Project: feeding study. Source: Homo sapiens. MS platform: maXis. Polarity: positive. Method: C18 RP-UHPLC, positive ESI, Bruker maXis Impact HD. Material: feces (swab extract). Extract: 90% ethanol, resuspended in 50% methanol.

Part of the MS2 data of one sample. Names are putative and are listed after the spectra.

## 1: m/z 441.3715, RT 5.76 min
95.085 (84) [C7H11+]; 107.085 (68) [C8H11+]; 109.100 (64) [C8H13+]; 119.084 (53) [C9H11+]; 121.101 (63) [C9H13+]; 123.115 (43) [C9H15+]; 133.101 (48) [C10H13+]; 135.116 (74) [C10H15+]; 147.116 (56) [C11H15+]; 149.132 (68) [C11H17+]; 159.116 (45) [C12H15+]; 161.131 (93) [C12H17+]; 163.148 (100) [C12H19+]; 173.132 (46) [C13H17+]; 175.148 (83) [C13H19+]; 177.163 (47) [C13H21+]; 189.163 (39) [C14H21+]; 201.164 (44) [C15H21+]; 203.178 (74) [C15H23+]; 215.178 (66) [C16H23+]; 229.194 (66) [C17H25+]; 423.360 (45) [C30H47O+ (loss of H2O)]
## 2: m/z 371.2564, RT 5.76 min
95.085 (21) [C7H11+]; 107.085 (16) [C8H11+]; 119.084 (22) [C9H11+]; 121.101 (21) [C9H13+]; 123.080 (26); 133.103 (12); 135.080 (14) [C9H11O+]; 145.100 (65) [C11H13+]; 147.116 (100) [C11H15+]; 157.099 (20) [C12H13+]; 159.115 (27) [C12H15+]; 161.131 (19) [C12H17+]; 165.130 (12); 171.116 (18) [C13H15+]; 185.132 (29) [C14H17+]; 197.135 (20); 199.148 (36) [C15H19+]; 211.146 (13) [C16H19+]; 213.162 (14) [C16H21+]; 307.243 (21) [C23H31+ (loss of CH2O2 + H2O)]; 325.251 (67) [C23H33O+ (loss of CH2O2)]; 326.257 (17)
## 3: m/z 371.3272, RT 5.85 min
109.065 (6) [C7H9O+]; 109.102 (5) [C8H13+]; 123.080 (12); 209.078 (5); 268.264 (100) [C17H34NO+]; 269.265 (14)
## 4: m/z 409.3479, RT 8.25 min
95.085 (80) [C7H11+]; 107.086 (62) [C8H11+]; 109.101 (100) [C8H13+]; 119.086 (77) [C9H11+]; 121.101 (75) [C9H13+]; 123.042 (32); 123.082 (44); 123.117 (30) [C9H15+]; 131.086 (31) [C10H11+]; 133.102 (74) [C10H13+]; 135.118 (59) [C10H15+]; 137.095 (37) [C9H13O+]; 137.132 (29) [C10H17+]; 147.117 (75) [C11H15+]; 149.132 (55) [C11H17+]; 159.118 (44); 161.133 (73) [C12H17+]; 175.149 (95); 187.148 (37) [C14H19+]; 189.165 (46); 203.180 (85) [C15H23+]; 409.347 (37) [C29H45O+ (precursor)]
## 5: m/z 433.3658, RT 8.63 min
123.079 (8); 151.075 (100) [C9H11O2+]; 152.078 (10); 191.105 (14) [C12H15O2+]; 431.351 (6); 433.366 (5) [C28H49O3+ (precursor)]
## 6: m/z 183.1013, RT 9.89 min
67.054 (9) [C5H7+]; 93.067 (5); 95.085 (19) [C7H11+ (loss of C3H4O3)]; 103.054 (7) [C8H7+ (loss of C2H8O3)]; 105.070 (11) [C8H9+ (loss of C2H6O3)]; 108.058 (11); 123.080 (100); 124.083 (6); 137.096 (5) [C9H13O+ (loss of CH2O2)]; 142.080 (6)
## 7: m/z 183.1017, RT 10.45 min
79.053 (5) [C6H7+]; 81.069 (6) [C6H9+]; 95.085 (19) [C7H11+ (loss of C3H4O3)]; 105.070 (8) [C8H9+ (loss of C2H6O3)]; 107.048 (7) [C7H7O+ (loss of C3H8O2)]; 108.056 (14); 116.971 (11); 123.081 (100); 124.082 (8); 125.060 (5) [C7H9O2+ (loss of C3H6O)]; 125.096 (7) [C8H13O+ (loss of C2H2O2)]; 135.087 (5); 137.097 (5) [C9H13O+ (loss of CH2O2)]
## 8: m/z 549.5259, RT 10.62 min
83.086 (45) [C6H11+]; 97.065 (67) [C6H9O+]; 99.045 (57) [C5H7O2+]; 109.101 (97) [C8H13+]; 111.081 (42) [C7H11O+]; 111.117 (40) [C8H15+]; 115.076 (55) [C6H11O2+]; 121.101 (52) [C9H13+]; 123.042 (52) [C7H7O2+]; 123.081 (100); 123.117 (88) [C9H15+]; 124.086 (76); 135.117 (42) [C10H15+]; 137.097 (65) [C9H13O+]; 137.132 (58) [C10H17+]; 151.149 (83) [C11H19+]; 169.084 (49) [C9H13O3+]; 197.080 (48); 531.517 (85); 532.516 (36); 547.369 (35); 547.513 (82)

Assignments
1 (441.3715): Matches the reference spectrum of Soyaspongenol C. Formula C30H48O2, ion [M+H]+, structure CC1(C)C=CC2(C)CCC3(C)C(=CCC4C5(C)CCC(O)C(C)(CO)C5CCC43C)C2C1. Class: Prenol lipids.
2 (371.2564): Ion formula C24H35O3+; adduct and structure open. Likely class: Steroids and steroid derivatives.
3 (371.3272): Ion formula C21H43N2O3+; adduct and structure open. (p = 0.96)
4 (409.3479): Ion formula C29H45O+; adduct and structure open. (p = 0.99).
Ranked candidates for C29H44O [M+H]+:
- 24-Norursa-3,12-dien-11-one, CC1=CCCC2(C)C1CCC1(C)C2C(=O)C=C2C3C(C)C(C)CCC3(C)CCC21C, p=0.16
- CC1(C)CCC2=C(C1)C1=CCC3C4(C)CCC(=O)C(C)(C)C4CCC3(C)C1(C)CC2 (in silico), p=0.03
- something else, p=0.81
5 (433.3658): Likely formula C28H48O3 ([M+H]+, ion C28H49O3+). Likely class: Prenol lipids.
Ranked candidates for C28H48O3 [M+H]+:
- 13'-Hydroxy-gamma-tocopherol, Cc1c(O)cc2c(c1C)OC(C)(CCCC(C)CCCC(C)CCCC(C)CO)CC2, p=0.30
- Cc1cc(O)c(C)c2c1OC(C)(CCCC(C)CCCC(C)CCCC(C)CO)CC2 (in silico), p=0.04
- something else, p=0.66
6 (183.1013): Ion formula C10H15O3+; adduct and structure open. (p = 0.99)
7 (183.1017): Ion formula C10H15O3+; adduct and structure open.
8 (549.5259): Level 4: C36H69O3+.
